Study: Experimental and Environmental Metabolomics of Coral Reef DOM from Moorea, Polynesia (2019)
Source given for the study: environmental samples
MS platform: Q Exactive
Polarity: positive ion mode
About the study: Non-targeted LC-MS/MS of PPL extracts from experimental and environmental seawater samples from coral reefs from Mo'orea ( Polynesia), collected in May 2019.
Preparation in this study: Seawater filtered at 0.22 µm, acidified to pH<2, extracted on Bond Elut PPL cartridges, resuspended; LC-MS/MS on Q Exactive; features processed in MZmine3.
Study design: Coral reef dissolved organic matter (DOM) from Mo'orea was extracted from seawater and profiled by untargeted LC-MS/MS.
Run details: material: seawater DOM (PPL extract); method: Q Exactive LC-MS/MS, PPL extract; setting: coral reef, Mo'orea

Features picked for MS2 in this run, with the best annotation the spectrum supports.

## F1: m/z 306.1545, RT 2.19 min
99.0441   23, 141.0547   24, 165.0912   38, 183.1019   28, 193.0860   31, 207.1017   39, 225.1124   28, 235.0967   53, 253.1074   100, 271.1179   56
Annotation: C13H24NO7+; most likely C13H20O7 as [M+NH4]+. No structure assigned.
Peaks:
- 271.1179 C13H19O6+ loss of H2O + NH3
- 253.1074 C13H17O5+ loss of 2 H2O + NH3
- 235.0967 C13H15O4+ loss of H9NO3
- 225.1124 C12H17O4+ loss of CH7NO3
- 207.1017 C12H15O3+ loss of CH9NO4
- 193.0860 C11H13O3+ loss of C2H11NO4
- 183.1019 C10H15O3+ loss of C3H9NO4
- 165.0912 C10H13O2+ loss of C3H11NO5
- 141.0547 C7H9O3+ loss of C6H15NO4
- 99.0441 C5H7O2+

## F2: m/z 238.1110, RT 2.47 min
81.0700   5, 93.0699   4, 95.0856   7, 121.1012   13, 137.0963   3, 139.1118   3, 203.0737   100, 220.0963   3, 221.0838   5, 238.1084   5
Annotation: C9H20NO4S+; most likely C9H16O4S as [M+NH4]+. No structure assigned.
Peaks:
- 238.1084 precursor
- 221.0838 C9H17O4S+ loss of NH3
- 203.0737 C9H15O3S+ loss of H2O + NH3
- 95.0856 C7H11+ loss of C2H9NO4S
- 81.0700 C6H9+ loss of C3H11NO4S

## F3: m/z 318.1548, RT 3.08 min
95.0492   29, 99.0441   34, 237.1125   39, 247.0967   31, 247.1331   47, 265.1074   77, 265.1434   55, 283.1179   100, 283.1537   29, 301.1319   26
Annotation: C14H24NO7+; most likely C14H20O7 as [M+NH4]+. No structure assigned.
Peaks:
- 283.1179 C14H19O6+ loss of H2O + NH3
- 265.1074 C14H17O5+ loss of 2 H2O + NH3
- 247.0967 C14H15O4+ loss of H9NO3
- 237.1125 C13H17O4+ loss of CH7NO3
- 99.0441 C5H7O2+
- 95.0492 C6H7O+

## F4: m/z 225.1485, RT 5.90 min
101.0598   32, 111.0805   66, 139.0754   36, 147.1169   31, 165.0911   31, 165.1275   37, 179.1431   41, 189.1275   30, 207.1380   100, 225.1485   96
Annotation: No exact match. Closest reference: 5-(6-Methyl-6-hydroxyheptyl)furan-2(5H)-one, CC(C)(O)CCCCCC1C=CC(=O)O1 ([M+H-H2O]+ 195.1380), shifted by +30.0106 (+CH2O). That gives C13H21O3+. Treat the relationship as a lead only.
Peaks:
- 225.1485 precursor
- 207.1380 C13H19O2+ loss of H2O
- 189.1275 C13H17O+ loss of 2 H2O
- 179.1431 C12H19O+ loss of CH2O2
- 165.1275 C11H17O+ loss of C2H4O2
- 165.0911 C10H13O2+ loss of C3H8O
- 147.1169 C11H15+ loss of C2H6O3
- 139.0754 C8H11O2+ loss of C5H10O
- 111.0805 C7H11O+ loss of C6H10O2

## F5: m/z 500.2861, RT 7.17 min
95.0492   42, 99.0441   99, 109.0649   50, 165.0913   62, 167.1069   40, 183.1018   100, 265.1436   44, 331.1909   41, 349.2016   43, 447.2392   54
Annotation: C25H42NO9+; most likely C25H38O9 as [M+NH4]+. No structure assigned.
Peaks:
- 447.2392 C25H35O7+ loss of 2 H2O + NH3
- 349.2016 C20H29O5+ loss of C5H13NO4
- 265.1436 C15H21O4+
- 183.1018 C10H15O3+
- 167.1069 C10H15O2+
- 165.0913 C10H13O2+
- 109.0649 C7H9O+
- 99.0441 C5H7O2+
- 95.0492 C6H7O+

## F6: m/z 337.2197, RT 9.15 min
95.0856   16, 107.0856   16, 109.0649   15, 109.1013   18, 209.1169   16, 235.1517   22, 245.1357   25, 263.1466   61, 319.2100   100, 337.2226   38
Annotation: Precursor ion composition C20H33O2S+; no structure assigned.
Peaks:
- 337.2226 precursor
- 319.2100 C20H31OS+ loss of H2O
- 263.1466 C16H23OS+ loss of C4H10O
- 235.1517 C15H23S+ loss of C5H10O2
- 109.1013 C8H13+
- 109.0649 C7H9O+
- 107.0856 C8H11+
- 95.0856 C7H11+

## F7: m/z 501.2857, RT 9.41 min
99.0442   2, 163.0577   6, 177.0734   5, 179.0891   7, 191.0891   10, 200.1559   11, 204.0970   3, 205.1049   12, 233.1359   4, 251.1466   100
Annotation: No annotation.

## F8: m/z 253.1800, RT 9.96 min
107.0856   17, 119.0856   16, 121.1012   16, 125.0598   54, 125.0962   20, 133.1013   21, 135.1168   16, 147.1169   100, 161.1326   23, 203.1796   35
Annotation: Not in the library, but it fragments like b-Caryophyllene oxide (C=C1CCC2OC2(C)CCC2C1CC2(C)C) offset by +31.9898 = +O2. So [M+H]+ of C15H24O3. Treat the relationship as a lead only.
Peaks:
- 161.1326 C12H17+ loss of C3H8O3
- 147.1169 C11H15+ loss of C4H10O3
- 135.1168 C10H15+ loss of C5H10O3
- 125.0962 C8H13O+ loss of C7H12O2
- 125.0598 C7H9O2+ loss of C8H16O
- 119.0856 C9H11+ loss of C6H14O3
- 107.0856 C8H11+ loss of C7H14O3

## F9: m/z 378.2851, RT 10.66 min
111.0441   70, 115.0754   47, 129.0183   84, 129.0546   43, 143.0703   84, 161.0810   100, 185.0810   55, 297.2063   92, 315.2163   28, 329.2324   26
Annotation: C19H40NO6+; most likely C19H36O6 as [M+NH4]+. No structure assigned.
Peaks:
- 329.2324 C18H33O5+ loss of CH7NO
- 315.2163 C17H31O5+ loss of C2H9NO
- 297.2063 C17H29O4+ loss of C2H11NO2
- 185.0810 C9H13O4+ loss of C10H27NO2
- 161.0810 C7H13O4+
- 143.0703 C7H11O3+
- 129.0546 C6H9O3+
- 129.0183 C5H5O4+
- 115.0754 C6H11O2+
- 111.0441 C6H7O2+

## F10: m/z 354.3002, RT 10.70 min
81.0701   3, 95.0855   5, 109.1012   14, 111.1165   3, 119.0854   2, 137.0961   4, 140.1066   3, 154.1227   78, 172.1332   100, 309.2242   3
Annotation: Level 3: related to the [M+H]+ ion of GABA-C12:0, CCCCCCCCCCCC(=O)NCCCC(=O)O, with +C5H8 (+68.0626 Da). That gives C21H39NO3 ([M+H]+). Treat the relationship as a lead only.
Peaks:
- 172.1332 C9H18NO2+ loss of C12H22O
- 154.1227 C9H16NO+
- 137.0961 C9H13O+
- 109.1012 C8H13+
- 95.0855 C7H11+
- 81.0701 C6H9+

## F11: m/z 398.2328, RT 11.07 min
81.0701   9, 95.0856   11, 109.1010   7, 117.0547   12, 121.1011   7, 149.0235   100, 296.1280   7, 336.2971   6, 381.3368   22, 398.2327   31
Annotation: Composition C24H32NO4+; not identified further.
Peaks:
- 398.2327 precursor
- 296.1280 C18H18NO3+ loss of C6H14O
- 149.0235 C8H5O3+
- 117.0547 C5H9O3+
- 109.1010 C8H13+
- 95.0856 C7H11+
- 81.0701 C6H9+

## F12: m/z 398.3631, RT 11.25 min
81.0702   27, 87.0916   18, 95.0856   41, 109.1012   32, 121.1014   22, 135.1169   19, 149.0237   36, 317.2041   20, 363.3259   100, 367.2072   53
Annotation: Composition C24H48NO3+; not identified further.
Peaks:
- 363.3259 C24H43O2+ loss of H2O + NH3
- 135.1169 C10H15+
- 109.1012 C8H13+
- 95.0856 C7H11+
- 81.0702 C6H9+

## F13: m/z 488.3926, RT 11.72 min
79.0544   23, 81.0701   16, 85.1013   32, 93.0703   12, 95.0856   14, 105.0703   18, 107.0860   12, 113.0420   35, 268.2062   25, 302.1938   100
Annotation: Composition C25H55NNaO6+; not identified further. This ion alone may not settle the call.
Peaks:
- 302.1938 C13H29NNaO5+ loss of C12H26O
- 107.0860 C8H11+
- 105.0703 C8H9+
- 95.0856 C7H11+
- 93.0703 C7H9+
- 85.1013 C6H13+
- 81.0701 C6H9+
- 79.0544 C6H7+
